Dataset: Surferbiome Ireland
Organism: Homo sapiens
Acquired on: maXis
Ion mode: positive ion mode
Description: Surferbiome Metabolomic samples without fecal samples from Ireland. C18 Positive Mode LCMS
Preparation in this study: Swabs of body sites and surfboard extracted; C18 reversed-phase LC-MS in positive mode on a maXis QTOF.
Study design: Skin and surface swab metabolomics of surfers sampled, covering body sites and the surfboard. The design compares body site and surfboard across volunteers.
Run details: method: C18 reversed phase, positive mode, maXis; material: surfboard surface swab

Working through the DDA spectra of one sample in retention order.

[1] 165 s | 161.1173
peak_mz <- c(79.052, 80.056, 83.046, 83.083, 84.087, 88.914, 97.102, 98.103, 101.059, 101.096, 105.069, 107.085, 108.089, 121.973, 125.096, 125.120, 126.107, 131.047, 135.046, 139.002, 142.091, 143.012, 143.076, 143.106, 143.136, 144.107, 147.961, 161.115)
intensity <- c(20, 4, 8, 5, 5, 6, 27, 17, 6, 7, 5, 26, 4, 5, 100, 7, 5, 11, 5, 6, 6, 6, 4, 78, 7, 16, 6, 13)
C8H17O3+; most likely C8H16O3 as [M+H]+. No structure assigned. Confidence 0.95.
Structure candidates for C8H16O3 [M+H]+, most likely first: 3-Hydroxyoctanoic acid, CCCCCC(O)CC(=O)O 27%; 7-Hydroxyoctanoic acid, CC(O)CCCCCC(=O)O 20%; 8-Hydroxyoctanoic acid, O=C(O)CCCCCCCO 18%; 4-hydroxy-octanoic acid, CCCCC(O)CCC(=O)O 5%; none of these 30%
Assigned peaks: 97.102 C7H13+ (CH2O2 + H2O lost); 101.059 C5H9O2+ (C3H8O lost); 101.096 C6H13O+ (C2H4O2 lost); 107.085 C8H11+ (3 H2O lost); 125.096 C8H13O+ (2 H2O lost); 143.106 C8H15O2+ (H2O lost)

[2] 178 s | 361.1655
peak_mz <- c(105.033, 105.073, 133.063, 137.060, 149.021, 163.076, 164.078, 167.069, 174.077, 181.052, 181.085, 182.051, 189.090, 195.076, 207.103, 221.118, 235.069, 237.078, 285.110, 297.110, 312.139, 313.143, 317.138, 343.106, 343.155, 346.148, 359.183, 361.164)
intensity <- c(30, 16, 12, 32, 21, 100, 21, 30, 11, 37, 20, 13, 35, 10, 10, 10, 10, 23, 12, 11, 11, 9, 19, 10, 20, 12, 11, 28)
Ion formula C20H25O6+; adduct and structure open. Confidence 1.00.
Assigned peaks: 105.033 C7H5O+; 137.060 C8H9O2+; 163.076 C10H11O2+ (C10H14O4 lost); 167.069 C9H11O3+ (C11H14O3 lost); 189.090 C12H13O2+ (C8H12O4 lost); 221.118 C13H17O3+ (C7H8O3 lost); 285.110 C17H17O4+ (C3H8O2 lost); 313.143 C19H21O4+ (CH4O2 lost); 317.138 C18H21O5+ (C2H4O lost); 343.155 C20H23O5+ (H2O lost); 361.164 precursor

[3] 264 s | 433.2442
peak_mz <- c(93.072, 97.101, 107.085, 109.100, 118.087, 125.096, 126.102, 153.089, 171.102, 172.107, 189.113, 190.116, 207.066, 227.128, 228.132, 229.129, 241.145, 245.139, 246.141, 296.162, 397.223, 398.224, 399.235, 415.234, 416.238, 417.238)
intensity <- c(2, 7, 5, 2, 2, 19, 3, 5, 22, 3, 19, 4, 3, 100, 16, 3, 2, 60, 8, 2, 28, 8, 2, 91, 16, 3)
Best ion formula, uncertain: C21H37O9+.
Assigned peaks: 97.101 C7H13+; 107.085 C8H11+; 125.096 C8H13O+; 171.102 C9H15O3+; 189.113 C9H17O4+; 227.128 C12H19O4+; 245.139 C12H21O5+ (C9H16O4 lost); 397.223 C21H33O7+ (2 H2O lost); 415.234 C21H35O8+ (H2O lost)

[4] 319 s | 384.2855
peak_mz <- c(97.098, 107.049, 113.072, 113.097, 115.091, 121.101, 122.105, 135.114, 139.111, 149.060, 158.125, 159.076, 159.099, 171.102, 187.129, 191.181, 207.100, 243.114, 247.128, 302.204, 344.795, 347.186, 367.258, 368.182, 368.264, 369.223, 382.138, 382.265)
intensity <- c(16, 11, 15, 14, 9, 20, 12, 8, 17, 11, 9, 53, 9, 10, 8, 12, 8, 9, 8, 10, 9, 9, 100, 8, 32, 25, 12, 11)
Ion formula C20H38N3O4+; adduct and structure open. Confidence 0.95.
Assigned peaks: 107.049 C7H7O+; 113.072 C5H9N2O+; 121.101 C9H13+; 135.114 C5H15N2O2+; 139.111 C9H15O+; 149.060 C9H9O2+; 159.076 C6H11N2O3+; 171.102 C9H15O3+; 367.258 C20H35N2O4+ (NH3 lost)

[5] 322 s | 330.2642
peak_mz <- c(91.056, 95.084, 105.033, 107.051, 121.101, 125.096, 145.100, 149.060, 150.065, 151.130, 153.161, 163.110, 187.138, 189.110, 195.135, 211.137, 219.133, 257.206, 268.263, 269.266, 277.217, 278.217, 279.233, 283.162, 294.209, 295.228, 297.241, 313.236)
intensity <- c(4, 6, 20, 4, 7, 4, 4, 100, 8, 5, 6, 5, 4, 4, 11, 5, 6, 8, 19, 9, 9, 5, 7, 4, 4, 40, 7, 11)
Ion formula C18H36NO4+; adduct and structure open. Confidence 0.96.
Assigned peaks: 105.033 C7H5O+; 121.101 C9H13+; 125.096 C8H13O+; 149.060 C9H9O2+ (C9H27NO2 lost); 268.263 C17H34NO+ (CH2O3 lost); 277.217 C18H29O2+ (2 H2O + NH3 lost); 295.228 C18H31O3+ (H2O + NH3 lost); 313.236 C18H33O4+ (NH3 lost)

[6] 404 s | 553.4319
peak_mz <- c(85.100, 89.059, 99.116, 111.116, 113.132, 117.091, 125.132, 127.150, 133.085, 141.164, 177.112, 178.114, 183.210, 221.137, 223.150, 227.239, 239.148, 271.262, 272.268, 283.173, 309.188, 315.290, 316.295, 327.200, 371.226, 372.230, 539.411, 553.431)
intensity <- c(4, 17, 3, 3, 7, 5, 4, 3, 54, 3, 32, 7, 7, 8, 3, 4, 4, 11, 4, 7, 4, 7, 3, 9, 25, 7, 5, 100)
C29H61O9+; most likely C29H60O9 as [M+H]+. No structure assigned. Likely class: Organooxygen compounds. Confidence 0.96.
Structure candidates for C29H60O9 [M+H]+, most likely first: CCCCCCCCCCCCCOCCOCCOCCOCCOCCOCCOCCOCCO 36%; CC(C)CCCCCCCCCCOCCOCCOCCOCCOCCOCCOCCOCCO 5%; none of these 59%
Assigned peaks: 89.059 C4H9O2+; 99.116 C7H15+; 111.116 C8H15+; 113.132 C8H17+; 117.091 C6H13O2+; 125.132 C9H17+; 133.085 C6H13O3+; 141.164 C10H21+; 177.112 C8H17O4+; 183.210 C13H27+; 221.137 C10H21O5+; 239.148 C10H23O6+; 271.262 C17H35O2+; 315.290 C19H39O3+; 327.200 C14H31O8+; 371.226 C16H35O9+ (C13H26 lost); 553.431 precursor

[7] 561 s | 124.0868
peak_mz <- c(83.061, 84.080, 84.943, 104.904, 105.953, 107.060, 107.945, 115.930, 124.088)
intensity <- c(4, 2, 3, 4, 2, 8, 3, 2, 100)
Ion formula C6H10N3+; adduct and structure open. Confidence 1.00.
Assigned peaks: 83.061 C4H7N2+ (C2H3N lost); 84.080 C5H10N+ (CN2 lost); 107.060 C6H7N2+ (NH3 lost); 124.088 precursor
